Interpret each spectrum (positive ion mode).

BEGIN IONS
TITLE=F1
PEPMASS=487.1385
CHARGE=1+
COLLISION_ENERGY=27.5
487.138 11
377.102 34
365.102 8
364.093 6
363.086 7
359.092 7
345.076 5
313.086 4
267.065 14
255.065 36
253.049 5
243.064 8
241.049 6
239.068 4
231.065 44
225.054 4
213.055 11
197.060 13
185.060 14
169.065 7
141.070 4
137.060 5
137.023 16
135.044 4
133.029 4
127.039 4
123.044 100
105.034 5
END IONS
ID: Peaks explained: 377.102 C22H17O6+, 255.065 C15H11O4+, 231.065 C13H11O4+, 123.044 C7H7O2+. Ion C28H23O8+, likely [M+H]+ of C28H22O8; structure open. Confidence 0.97.
Ranked candidates for C28H22O8 [M+H]+: scirpusin B, Oc1cc(O)cc(C2c3c(C=Cc4ccc(O)c(O)c4)cc(O)cc3OC2c2ccc(O)c(O)c2)c1, p=0.11; not listed, p=0.89

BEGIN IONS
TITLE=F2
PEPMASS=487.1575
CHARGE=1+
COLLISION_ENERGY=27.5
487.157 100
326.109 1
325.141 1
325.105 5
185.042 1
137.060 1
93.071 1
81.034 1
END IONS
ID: Peaks explained: 325.141 C18H22NaO4+, 325.105 C17H18NaO5+, 185.042 C6H10NaO5+, 137.060 C8H9O2+, 93.071 C7H9+, 81.034 C5H5O+. The ion is C23H28NaO10+. Confidence 0.98.

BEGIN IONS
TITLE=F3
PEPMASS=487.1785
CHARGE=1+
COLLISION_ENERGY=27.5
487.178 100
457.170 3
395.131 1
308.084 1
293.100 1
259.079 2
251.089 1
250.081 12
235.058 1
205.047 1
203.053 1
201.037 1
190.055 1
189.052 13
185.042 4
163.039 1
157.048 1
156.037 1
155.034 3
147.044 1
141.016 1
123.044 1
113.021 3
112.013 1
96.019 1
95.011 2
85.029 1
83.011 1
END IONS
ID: Fragment formulas: 457.170 C19H30NaO11+, 259.079 C9H16NaO7+, 189.052 C9H10NaO3+, 185.042 C6H10NaO5+, 155.034 C7H7O4+, 113.021 C3H6NaO3+. Ion C20H32NaO12+, likely [M+Na]+ of C20H32O12; structure open. Confidence 1.00.
Ranked candidates for C20H32O12 [M+Na]+: COc1cc(CC(O)CO)cc(OC)c1OC(CO)COC1OC(CO)C(O)C(O)C1O (in silico), p=0.15; not listed, p=0.85

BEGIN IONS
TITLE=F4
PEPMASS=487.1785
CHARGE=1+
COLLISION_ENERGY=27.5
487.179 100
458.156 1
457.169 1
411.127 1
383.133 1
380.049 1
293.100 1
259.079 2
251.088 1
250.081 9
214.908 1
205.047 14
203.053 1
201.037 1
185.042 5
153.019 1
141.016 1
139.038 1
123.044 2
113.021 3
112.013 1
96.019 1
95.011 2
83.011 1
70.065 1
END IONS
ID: Peaks explained: 205.047 C9H10NaO4+, 185.042 C6H10NaO5+, 113.021 C3H6NaO3+. Ion C20H32NaO12+, likely [M+Na]+ of C20H32O12; structure open. Confidence 0.99.

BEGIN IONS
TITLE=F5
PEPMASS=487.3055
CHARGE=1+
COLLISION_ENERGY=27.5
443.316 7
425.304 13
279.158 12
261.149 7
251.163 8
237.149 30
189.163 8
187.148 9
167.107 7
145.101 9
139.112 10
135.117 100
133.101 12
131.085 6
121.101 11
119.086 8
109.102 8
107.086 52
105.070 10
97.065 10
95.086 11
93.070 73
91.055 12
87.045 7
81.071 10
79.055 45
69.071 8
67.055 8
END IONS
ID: Main product ions: 135.117 C10H15+, 107.086 C8H11+, 93.070 C7H9+. The ion is C29H43O6+. Confidence 0.99.

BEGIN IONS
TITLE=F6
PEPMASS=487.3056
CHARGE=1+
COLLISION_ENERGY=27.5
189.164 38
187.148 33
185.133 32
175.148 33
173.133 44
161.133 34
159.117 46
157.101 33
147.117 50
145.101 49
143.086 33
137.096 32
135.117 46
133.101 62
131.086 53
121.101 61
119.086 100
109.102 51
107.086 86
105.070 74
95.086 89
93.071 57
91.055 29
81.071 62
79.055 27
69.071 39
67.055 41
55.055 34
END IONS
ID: Main product ions: 119.086 C9H11+, 107.086 C8H11+, 105.070 C8H9+, 95.086 C7H11+. The ion is C29H43O6+. Confidence 0.98.

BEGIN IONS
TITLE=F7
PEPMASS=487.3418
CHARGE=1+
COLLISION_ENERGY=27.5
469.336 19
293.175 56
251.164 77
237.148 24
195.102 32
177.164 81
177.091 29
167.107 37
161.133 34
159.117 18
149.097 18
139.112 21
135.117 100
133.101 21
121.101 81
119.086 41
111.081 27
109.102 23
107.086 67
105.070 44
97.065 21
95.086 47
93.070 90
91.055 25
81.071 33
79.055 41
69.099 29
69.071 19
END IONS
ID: Fragment formulas: 251.164 C15H23O3+, 177.164 C13H21+, 135.117 C10H15+, 121.101 C9H13+, 107.086 C8H11+, 93.070 C7H9+. The ion is C30H47O5+. Confidence 1.00.

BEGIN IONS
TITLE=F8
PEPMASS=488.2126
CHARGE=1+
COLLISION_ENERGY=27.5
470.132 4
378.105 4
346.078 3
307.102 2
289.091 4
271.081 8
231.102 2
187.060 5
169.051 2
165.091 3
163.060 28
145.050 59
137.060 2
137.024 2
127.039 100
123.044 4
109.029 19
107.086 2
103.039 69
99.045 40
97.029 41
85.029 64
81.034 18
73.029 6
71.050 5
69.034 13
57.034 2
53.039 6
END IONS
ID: Assigned ions: 145.050 C6H9O4+, 127.039 C6H7O3+, 103.039 C4H7O3+, 99.045 C5H7O2+, 97.029 C5H5O2+, 85.029 C4H5O2+. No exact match. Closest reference: 2-(hydroxymethyl)-6-[[3,4,5-trihydroxy-6-(4-prop-2-enylphenoxy)oxan-2-yl]methoxy]oxane-3,4,5-triol, C=CCc1ccc(OC2OC(COC3OC(CO)C(O)C(O)C3O)C(O)C(O)C2O)cc1 ([M+NH4]+ 476.2126), shifted by +12.0000 (+C). Ion C22H34NO11+, neutral C22H30O11. Treat the relationship as a lead only.

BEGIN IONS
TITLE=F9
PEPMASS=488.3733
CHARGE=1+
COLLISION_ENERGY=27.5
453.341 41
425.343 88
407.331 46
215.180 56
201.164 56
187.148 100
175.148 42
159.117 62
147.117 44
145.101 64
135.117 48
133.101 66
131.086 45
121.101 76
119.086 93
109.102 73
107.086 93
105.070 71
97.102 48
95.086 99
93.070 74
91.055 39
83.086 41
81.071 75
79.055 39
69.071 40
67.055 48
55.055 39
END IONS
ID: Ion C30H50NO4+, likely [M+NH4]+ of C30H46O4; structure open. Confidence 0.96.

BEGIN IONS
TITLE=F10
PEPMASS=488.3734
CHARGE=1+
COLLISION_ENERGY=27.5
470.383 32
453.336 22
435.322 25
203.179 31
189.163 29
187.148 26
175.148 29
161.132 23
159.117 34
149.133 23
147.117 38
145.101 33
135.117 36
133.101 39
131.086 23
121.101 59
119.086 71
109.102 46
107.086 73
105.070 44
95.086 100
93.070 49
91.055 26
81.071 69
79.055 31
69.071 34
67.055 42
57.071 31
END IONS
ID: Assigned ions: 119.086 C9H11+, 107.086 C8H11+, 95.086 C7H11+. Ion C30H50NO4+, likely [M+NH4]+ of C30H46O4; structure open. Confidence 0.93.

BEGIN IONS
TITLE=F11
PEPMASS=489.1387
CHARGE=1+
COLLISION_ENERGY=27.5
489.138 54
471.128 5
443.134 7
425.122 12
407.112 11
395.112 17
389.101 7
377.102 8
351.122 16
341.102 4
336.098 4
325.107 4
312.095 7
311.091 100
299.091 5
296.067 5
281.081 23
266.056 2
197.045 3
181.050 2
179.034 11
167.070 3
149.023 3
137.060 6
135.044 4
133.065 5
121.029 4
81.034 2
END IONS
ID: Fragment formulas: 395.112 C22H19O7+, 351.122 C21H19O5+, 311.091 C18H15O5+, 281.081 C17H13O4+. The ion is C24H25O11+. Confidence 0.98.

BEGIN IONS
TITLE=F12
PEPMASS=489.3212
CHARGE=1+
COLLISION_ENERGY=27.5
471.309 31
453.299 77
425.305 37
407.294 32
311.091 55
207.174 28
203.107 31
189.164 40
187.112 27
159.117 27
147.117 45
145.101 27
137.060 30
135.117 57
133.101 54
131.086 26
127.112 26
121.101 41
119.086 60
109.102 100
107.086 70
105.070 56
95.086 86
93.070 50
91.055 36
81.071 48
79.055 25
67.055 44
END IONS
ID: The ion is C29H45O6+. Confidence 0.98.

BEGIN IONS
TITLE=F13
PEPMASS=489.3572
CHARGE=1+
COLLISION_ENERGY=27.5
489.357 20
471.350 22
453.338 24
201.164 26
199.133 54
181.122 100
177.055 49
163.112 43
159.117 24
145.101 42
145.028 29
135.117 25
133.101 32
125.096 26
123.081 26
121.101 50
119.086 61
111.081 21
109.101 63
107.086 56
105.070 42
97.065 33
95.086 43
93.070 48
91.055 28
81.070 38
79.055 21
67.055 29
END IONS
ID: Assigned ions: 199.133 C11H19O3+, 181.122 C11H17O2+, 121.101 C9H13+, 119.086 C9H11+, 109.101 C8H13+, 107.086 C8H11+. The ion is C30H49O5+. Confidence 1.00.

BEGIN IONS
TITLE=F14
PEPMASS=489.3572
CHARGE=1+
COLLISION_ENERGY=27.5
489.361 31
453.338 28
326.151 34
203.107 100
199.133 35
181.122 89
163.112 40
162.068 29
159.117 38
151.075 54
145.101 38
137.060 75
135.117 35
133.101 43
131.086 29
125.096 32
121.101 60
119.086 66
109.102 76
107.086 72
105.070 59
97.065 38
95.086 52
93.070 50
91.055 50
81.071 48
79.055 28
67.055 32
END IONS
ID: Fragments: 203.107 C13H15O2+, 181.122 C11H17O2+, 109.102 C8H13+. The ion is C30H49O5+. Confidence 1.00.

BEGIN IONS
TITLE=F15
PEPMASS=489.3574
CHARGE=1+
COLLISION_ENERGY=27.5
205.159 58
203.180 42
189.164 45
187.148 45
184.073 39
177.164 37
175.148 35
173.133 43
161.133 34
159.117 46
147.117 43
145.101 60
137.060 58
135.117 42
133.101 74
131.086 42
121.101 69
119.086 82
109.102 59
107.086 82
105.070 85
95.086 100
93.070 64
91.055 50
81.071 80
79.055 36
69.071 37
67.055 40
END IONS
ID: Peaks explained: 119.086 C9H11+, 107.086 C8H11+, 105.070 C8H9+, 95.086 C7H11+. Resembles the [M+H]+ spectrum of a known compound (CC(C(O)C=CC(C)(C)O)C1CCC2(C)C3C(=O)C=C4C(CCC(O)C4(C)C)C3(C)CCC12C, m/z 473.3625); the precursor differs by +O. Likely C30H48O5, observed as [M+H]+. Most simply an extra oxygen (hydroxylated or oxidized form), position undetermined. Treat the relationship as a lead only.

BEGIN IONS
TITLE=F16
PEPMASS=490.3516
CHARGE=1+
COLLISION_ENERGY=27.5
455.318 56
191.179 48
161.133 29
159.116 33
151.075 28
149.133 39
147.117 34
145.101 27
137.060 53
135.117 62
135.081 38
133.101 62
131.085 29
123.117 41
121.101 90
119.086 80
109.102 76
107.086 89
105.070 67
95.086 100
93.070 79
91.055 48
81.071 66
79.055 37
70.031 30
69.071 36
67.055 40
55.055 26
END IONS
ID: Fragment formulas: 121.101 C9H13+, 95.086 C7H11+. Ion C29H48NO5+, likely [M+NH4]+ of C29H44O5; structure open. Confidence 0.96.

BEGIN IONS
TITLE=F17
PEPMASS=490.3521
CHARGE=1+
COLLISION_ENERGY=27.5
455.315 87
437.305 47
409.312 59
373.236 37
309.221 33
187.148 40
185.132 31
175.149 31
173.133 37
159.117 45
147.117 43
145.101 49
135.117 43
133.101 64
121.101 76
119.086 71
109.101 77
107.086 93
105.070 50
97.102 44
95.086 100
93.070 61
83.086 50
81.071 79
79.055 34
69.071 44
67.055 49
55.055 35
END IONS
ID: Peaks explained: 455.315 C29H43O4+, 121.101 C9H13+, 109.101 C8H13+, 107.086 C8H11+, 95.086 C7H11+, 81.071 C6H9+. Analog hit: Alisol B 23-acetate | CC(=O)OC(CC(C)C1=C2CC(O)C3C4(C)CCC(=O)C(C)(C)C4CCC3(C)C2(C)CC1)C1OC1(C)C | [M+NH4]+ | delta -42.0470 | -C3H6. So [M+NH4]+ of C29H44O5. The link is tentative.

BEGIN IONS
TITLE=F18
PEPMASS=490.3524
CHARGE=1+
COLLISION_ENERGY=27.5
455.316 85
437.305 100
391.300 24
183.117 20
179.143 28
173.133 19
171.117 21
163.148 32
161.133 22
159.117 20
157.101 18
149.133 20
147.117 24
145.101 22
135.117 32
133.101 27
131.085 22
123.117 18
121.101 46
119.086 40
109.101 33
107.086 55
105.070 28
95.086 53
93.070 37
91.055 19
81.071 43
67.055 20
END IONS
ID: Peaks explained: 455.316 C29H43O4+, 437.305 C29H41O3+, 121.101 C9H13+, 107.086 C8H11+, 95.086 C7H11+, 81.071 C6H9+. The ion is C29H48NO5+. Confidence 0.99.

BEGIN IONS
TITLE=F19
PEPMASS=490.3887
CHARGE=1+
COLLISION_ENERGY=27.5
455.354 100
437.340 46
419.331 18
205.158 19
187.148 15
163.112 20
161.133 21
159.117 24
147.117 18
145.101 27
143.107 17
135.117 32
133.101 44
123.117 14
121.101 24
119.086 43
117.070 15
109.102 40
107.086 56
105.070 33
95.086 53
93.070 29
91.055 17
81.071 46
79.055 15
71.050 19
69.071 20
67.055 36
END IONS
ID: Fragments: 455.354 C30H47O3+, 437.340 C30H45O2+, 133.101 C10H13+, 107.086 C8H11+, 95.086 C7H11+, 81.071 C6H9+. The ion is C30H52NO4+. Likely class: Prenol lipids. Confidence 1.00.

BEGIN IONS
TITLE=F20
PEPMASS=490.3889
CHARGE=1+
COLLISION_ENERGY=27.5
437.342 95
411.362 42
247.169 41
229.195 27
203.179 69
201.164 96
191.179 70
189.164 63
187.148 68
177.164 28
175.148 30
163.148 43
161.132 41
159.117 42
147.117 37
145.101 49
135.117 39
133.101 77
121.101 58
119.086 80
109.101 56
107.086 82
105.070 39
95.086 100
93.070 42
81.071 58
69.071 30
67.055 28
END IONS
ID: Main product ions: 437.342 C30H45O2+, 201.164 C15H21+, 95.086 C7H11+. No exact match. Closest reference: Alisol B 23-acetate, CC(=O)OC(CC(C)C1=C2CC(O)C3C4(C)CCC(=O)C(C)(C)C4CCC3(C)C2(C)CC1)C1OC1(C)C ([M+NH4]+ 532.3997), shifted by -42.0106 (-C2H2O). Ion C30H52NO4+, neutral C30H48O4. The link is tentative.

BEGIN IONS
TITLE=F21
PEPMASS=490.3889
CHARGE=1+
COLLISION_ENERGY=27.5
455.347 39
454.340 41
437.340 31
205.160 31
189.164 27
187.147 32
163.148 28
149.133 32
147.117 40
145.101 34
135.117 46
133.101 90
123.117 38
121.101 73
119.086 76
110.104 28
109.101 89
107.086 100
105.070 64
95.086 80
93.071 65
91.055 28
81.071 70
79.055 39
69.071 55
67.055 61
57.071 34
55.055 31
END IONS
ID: Assigned ions: 133.101 C10H13+, 107.086 C8H11+. Ion C30H52NO4+, likely [M+NH4]+ of C30H48O4; structure open. Confidence 0.96.

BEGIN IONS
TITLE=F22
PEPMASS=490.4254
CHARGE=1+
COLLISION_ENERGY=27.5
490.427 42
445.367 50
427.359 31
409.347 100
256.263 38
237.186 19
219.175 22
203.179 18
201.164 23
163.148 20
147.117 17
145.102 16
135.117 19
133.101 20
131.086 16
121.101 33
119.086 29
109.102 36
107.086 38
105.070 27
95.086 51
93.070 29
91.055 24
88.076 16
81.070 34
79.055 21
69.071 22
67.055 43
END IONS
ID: Main product ions: 409.347 C29H45O+, 95.086 C7H11+. The ion is C31H56NO3+. Confidence 0.98.

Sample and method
Species named by the depositors: Callistemon rigidus
Mass spectrometer: Q Exactive
Project: Reference metabolome of Callistemon rigidus, several tissues, redundant spectra removed
